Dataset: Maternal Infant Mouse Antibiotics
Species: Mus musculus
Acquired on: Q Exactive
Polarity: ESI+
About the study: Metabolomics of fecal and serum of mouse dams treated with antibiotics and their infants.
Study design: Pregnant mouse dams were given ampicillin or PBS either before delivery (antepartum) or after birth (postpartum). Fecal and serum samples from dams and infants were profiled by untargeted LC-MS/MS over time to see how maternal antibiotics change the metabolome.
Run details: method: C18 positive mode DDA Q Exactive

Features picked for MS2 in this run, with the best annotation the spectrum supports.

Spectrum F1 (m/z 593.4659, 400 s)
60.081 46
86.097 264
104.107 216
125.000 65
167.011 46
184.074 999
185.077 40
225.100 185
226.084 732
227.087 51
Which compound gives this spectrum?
[M+H]+ of SM 26:0;O2, C31H65N2O6P. Confidence 0.90.
Peak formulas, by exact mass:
- 60.081 C3H10N+
- 86.097 C5H12N+
- 104.107 C5H14NO+
- 125.000 C2H6O4P+
- 167.011 C4H8O5P+
- 184.074 C5H15NO4P+
- 225.100 C7H18N2O4P+
- 226.084 C7H17NO5P+

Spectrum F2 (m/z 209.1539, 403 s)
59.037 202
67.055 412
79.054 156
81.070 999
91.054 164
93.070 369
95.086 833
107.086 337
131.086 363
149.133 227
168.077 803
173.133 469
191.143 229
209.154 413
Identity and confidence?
The ion is C13H21O2+. Confidence 1.00.
Peak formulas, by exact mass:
- 67.055 C5H7+ (loss of C8H14O2)
- 79.054 C6H7+ (loss of C7H14O2)
- 81.070 C6H9+ (loss of C7H12O2)
- 91.054 C7H7+ (loss of C6H14O2)
- 93.070 C7H9+ (loss of C6H12O2)
- 95.086 C7H11+ (loss of C6H10O2)
- 107.086 C8H11+ (loss of C5H10O2)
- 131.086 C10H11+ (loss of C3H10O2)
- 149.133 C11H17+ (loss of C2H4O2)
- 173.133 C13H17+ (loss of 2 H2O)
- 191.143 C13H19O+ (loss of H2O)
- 209.154 C13H21O2+ precursor

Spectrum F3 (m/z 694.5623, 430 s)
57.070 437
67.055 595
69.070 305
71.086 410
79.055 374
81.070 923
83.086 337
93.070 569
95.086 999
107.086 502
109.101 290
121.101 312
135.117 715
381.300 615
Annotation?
Ion formula probably C41H76NO7+. This ion alone may not settle the call. Confidence 0.62.
Peak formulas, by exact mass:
- 57.070 C4H9+
- 67.055 C5H7+
- 69.070 C5H9+
- 71.086 C5H11+
- 79.055 C6H7+
- 81.070 C6H9+
- 83.086 C6H11+
- 93.070 C7H9+
- 95.086 C7H11+
- 107.086 C8H11+
- 109.101 C8H13+
- 121.101 C9H13+
- 135.117 C10H15+
- 381.300 C23H41O4+

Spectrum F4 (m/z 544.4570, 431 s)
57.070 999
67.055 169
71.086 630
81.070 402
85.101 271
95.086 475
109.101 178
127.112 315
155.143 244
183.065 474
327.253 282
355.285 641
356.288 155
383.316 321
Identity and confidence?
Ion C31H62NO6+, likely [M+NH4]+ of C31H58O6; structure open. Likely class: Glycerolipids. Confidence 0.96.
Peak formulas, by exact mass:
- 57.070 C4H9+
- 67.055 C5H7+
- 71.086 C5H11+
- 81.070 C6H9+
- 85.101 C6H13+
- 95.086 C7H11+
- 109.101 C8H13+
- 127.112 C8H15O+
- 155.143 C10H19O+
- 183.065 C9H11O4+
- 327.253 C19H35O4+
- 355.285 C21H39O4+ (loss of C10H23NO2)
- 383.316 C23H43O4+ (loss of C8H19NO2)

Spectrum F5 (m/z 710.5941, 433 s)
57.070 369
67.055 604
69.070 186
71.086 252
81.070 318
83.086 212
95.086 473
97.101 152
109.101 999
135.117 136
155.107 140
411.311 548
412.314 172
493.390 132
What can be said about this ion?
Ion formula probably C42H80NO7+.
Peak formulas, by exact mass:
- 57.070 C4H9+
- 67.055 C5H7+
- 69.070 C5H9+
- 71.086 C5H11+
- 81.070 C6H9+
- 83.086 C6H11+
- 95.086 C7H11+
- 97.101 C7H13+
- 109.101 C8H13+
- 135.117 C10H15+
- 155.107 C9H15O2+
- 411.311 C24H43O5+
- 493.390 C30H53O5+

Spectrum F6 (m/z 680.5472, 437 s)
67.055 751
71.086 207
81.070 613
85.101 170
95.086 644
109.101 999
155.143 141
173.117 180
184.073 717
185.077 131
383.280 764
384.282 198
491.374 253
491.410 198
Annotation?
C40H74NO7+ fits the precursor and fragments; [M+H]+ of C40H73NO7. Structure not assigned.
Peak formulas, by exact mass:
- 67.055 C5H7+
- 71.086 C5H11+
- 81.070 C6H9+
- 85.101 C6H13+
- 95.086 C7H11+
- 109.101 C8H13+
- 155.143 C10H19O+
- 173.117 C9H17O3+
- 184.073 C9H12O4+•
- 383.280 C22H39O5+
- 491.374 C30H51O5+ (loss of C10H23NO2)
- 491.410 C31H55O4+ (loss of C9H19NO3)

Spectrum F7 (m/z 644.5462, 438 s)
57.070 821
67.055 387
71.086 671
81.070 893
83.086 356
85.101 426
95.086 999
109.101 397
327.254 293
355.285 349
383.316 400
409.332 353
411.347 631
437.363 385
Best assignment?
The ion is C37H74NO7+. Likely class: Glycerolipids. Confidence 0.95.
Peak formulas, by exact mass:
- 57.070 C4H9+
- 67.055 C5H7+
- 71.086 C5H11+
- 81.070 C6H9+
- 83.086 C6H11+
- 85.101 C6H13+
- 95.086 C7H11+
- 109.101 C8H13+
- 327.254 C19H35O4+
- 355.285 C21H39O4+
- 383.316 C23H43O4+
- 411.347 C25H47O4+

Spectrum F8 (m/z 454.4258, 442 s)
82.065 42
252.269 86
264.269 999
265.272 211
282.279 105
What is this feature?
Lipid: Cer 28:1;O2 (C28H55NO3, [M+H]+). Sum composition; the individual chains are not resolved.
Peak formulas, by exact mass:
- 82.065 C5H8N+
- 252.269 C17H34N+
- 264.269 C18H34N+ (loss of C10H22O3)
- 282.279 C18H36NO+ (loss of C10H20O2)

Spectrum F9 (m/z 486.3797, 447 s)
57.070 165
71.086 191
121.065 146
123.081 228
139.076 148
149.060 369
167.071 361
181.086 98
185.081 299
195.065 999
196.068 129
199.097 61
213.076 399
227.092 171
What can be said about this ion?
Ion C27H52NO6+, likely [M+NH4]+ of C27H48O6; structure open. Confidence 0.94.
Peak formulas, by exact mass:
- 57.070 C4H9+
- 71.086 C5H11+
- 121.065 C8H9O+
- 123.081 C8H11O+
- 139.076 C8H11O2+
- 149.060 C9H9O2+
- 167.071 C9H11O3+
- 181.086 C10H13O3+
- 185.081 C9H13O4+
- 195.065 C10H11O4+
- 199.097 C10H15O4+
- 213.076 C10H13O5+
- 227.092 C11H15O5+

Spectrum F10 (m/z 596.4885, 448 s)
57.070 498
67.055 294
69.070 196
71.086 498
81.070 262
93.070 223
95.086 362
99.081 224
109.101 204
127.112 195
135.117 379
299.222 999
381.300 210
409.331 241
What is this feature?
Level 3: TG 32:2 | C35H62O6 | [M+NH4]+. Sum composition; the individual chains are not resolved.
Peak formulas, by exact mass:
- 57.070 C4H9+
- 67.055 C5H7+
- 69.070 C5H9+
- 71.086 C5H11+
- 81.070 C6H9+
- 93.070 C7H9+
- 95.086 C7H11+
- 99.081 C6H11O+
- 109.101 C8H13+
- 127.112 C8H15O+
- 135.117 C10H15+
- 299.222 C17H31O4+
- 381.300 C23H41O4+
- 409.331 C25H45O4+ (loss of C10H21NO2)

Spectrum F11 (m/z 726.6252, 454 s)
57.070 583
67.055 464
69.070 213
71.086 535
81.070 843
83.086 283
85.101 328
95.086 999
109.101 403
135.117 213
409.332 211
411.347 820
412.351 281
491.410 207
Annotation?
Formula only (level 4): C43H83NO7, [M+H]+.
Peak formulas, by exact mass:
- 57.070 C4H9+
- 67.055 C5H7+
- 69.070 C5H9+
- 71.086 C5H11+
- 81.070 C6H9+
- 83.086 C6H11+
- 85.101 C6H13+
- 95.086 C7H11+
- 109.101 C8H13+
- 135.117 C10H15+
- 409.332 C25H45O4+
- 411.347 C25H47O4+

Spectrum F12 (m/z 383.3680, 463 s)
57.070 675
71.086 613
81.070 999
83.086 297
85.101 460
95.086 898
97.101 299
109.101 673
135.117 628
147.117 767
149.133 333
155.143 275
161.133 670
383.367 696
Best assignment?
The ion is C28H47+. Likely class: Steroids and steroid derivatives. Confidence 1.00.
Peak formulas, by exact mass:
- 57.070 C4H9+
- 71.086 C5H11+
- 81.070 C6H9+
- 83.086 C6H11+
- 85.101 C6H13+
- 95.086 C7H11+
- 97.101 C7H13+
- 109.101 C8H13+
- 135.117 C10H15+
- 147.117 C11H15+
- 149.133 C11H17+
- 161.133 C12H17+
- 383.367 C28H47+ precursor
Chance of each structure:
- Campesterol, CC(C)C(C)CCC(C)C1CCC2C3CC=C4CC(O)CCC4(C)C3CCC12C as [M+H-H2O]+, p=0.26
- 6alpha-hydroxycampestanol, CC(C)C(C)CCC(C)C1CCC2C3CC(O)C4CC(O)CCC4(C)C3CCC12C as [M+H-2H2O]+, p=0.04
- not listed, p=0.70

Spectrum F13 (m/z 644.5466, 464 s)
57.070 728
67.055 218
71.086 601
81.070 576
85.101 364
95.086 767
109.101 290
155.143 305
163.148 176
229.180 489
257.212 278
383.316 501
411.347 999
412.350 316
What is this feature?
The ion is C37H74NO7+. Likely class: Glycerolipids. Confidence 0.95.
Peak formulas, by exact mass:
- 57.070 C4H9+
- 67.055 C5H7+
- 71.086 C5H11+
- 81.070 C6H9+
- 85.101 C6H13+
- 95.086 C7H11+
- 109.101 C8H13+
- 155.143 C10H19O+
- 163.148 C12H19+
- 229.180 C13H25O3+
- 257.212 C15H29O3+
- 383.316 C23H43O4+
- 411.347 C25H47O4+

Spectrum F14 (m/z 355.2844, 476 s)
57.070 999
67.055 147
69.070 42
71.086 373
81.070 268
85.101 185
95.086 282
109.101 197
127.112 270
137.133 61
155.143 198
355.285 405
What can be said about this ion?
The ion is C21H39O4+. Possibly formed in the source. Confidence 0.98.
Peak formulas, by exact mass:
- 57.070 C4H9+
- 67.055 C5H7+
- 69.070 C5H9+
- 71.086 C5H11+
- 81.070 C6H9+
- 85.101 C6H13+
- 95.086 C7H11+
- 109.101 C8H13+
- 127.112 C8H15O+
- 137.133 C10H17+
- 155.143 C10H19O+
- 355.285 C21H39O4+ precursor

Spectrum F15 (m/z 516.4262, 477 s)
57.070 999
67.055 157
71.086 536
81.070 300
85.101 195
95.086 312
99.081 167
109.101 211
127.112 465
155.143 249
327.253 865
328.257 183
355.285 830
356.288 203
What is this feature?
Ion C29H58NO6+, likely [M+NH4]+ of C29H54O6; structure open. Likely class: Glycerolipids. Confidence 0.96.
Peak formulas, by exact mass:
- 57.070 C4H9+
- 67.055 C5H7+
- 71.086 C5H11+
- 81.070 C6H9+
- 85.101 C6H13+
- 95.086 C7H11+
- 99.081 C6H11O+
- 109.101 C8H13+
- 127.112 C8H15O+
- 155.143 C10H19O+
- 327.253 C19H35O4+ (loss of C10H23NO2)
- 355.285 C21H39O4+ (loss of C8H19NO2)

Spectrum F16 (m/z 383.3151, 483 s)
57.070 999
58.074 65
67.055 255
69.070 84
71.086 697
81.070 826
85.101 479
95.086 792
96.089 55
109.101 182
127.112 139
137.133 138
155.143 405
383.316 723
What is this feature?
The ion is C23H43O4+. Likely class: Glycerolipids. Possibly formed in the source. Confidence 1.00.
Peak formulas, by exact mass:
- 57.070 C4H9+
- 67.055 C5H7+
- 69.070 C5H9+
- 71.086 C5H11+
- 81.070 C6H9+
- 85.101 C6H13+
- 95.086 C7H11+
- 109.101 C8H13+
- 127.112 C8H15O+
- 137.133 C10H17+
- 155.143 C10H19O+
- 383.316 C23H43O4+ precursor

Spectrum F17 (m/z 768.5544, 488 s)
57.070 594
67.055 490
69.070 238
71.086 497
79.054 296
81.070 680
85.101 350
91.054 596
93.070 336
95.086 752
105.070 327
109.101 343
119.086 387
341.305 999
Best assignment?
The ion is C43H79NO8P+. Likely class: Glycerophospholipids. Confidence 0.97.
Peak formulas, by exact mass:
- 57.070 C4H9+
- 67.055 C5H7+
- 69.070 C5H9+
- 71.086 C5H11+
- 79.054 C6H7+
- 81.070 C6H9+
- 85.101 C6H13+
- 91.054 C7H7+
- 93.070 C7H9+
- 95.086 C7H11+
- 105.070 C8H9+
- 109.101 C8H13+
- 119.086 C9H11+
- 341.305 C21H41O3+

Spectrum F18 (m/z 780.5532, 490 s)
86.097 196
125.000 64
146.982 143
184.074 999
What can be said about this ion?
The ion is C44H79NO8P+. Likely class: Glycerophospholipids. Confidence 1.00.
Peak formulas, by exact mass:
- 86.097 C5H12N+
- 125.000 C2H6O4P+
- 184.074 C5H15NO4P+
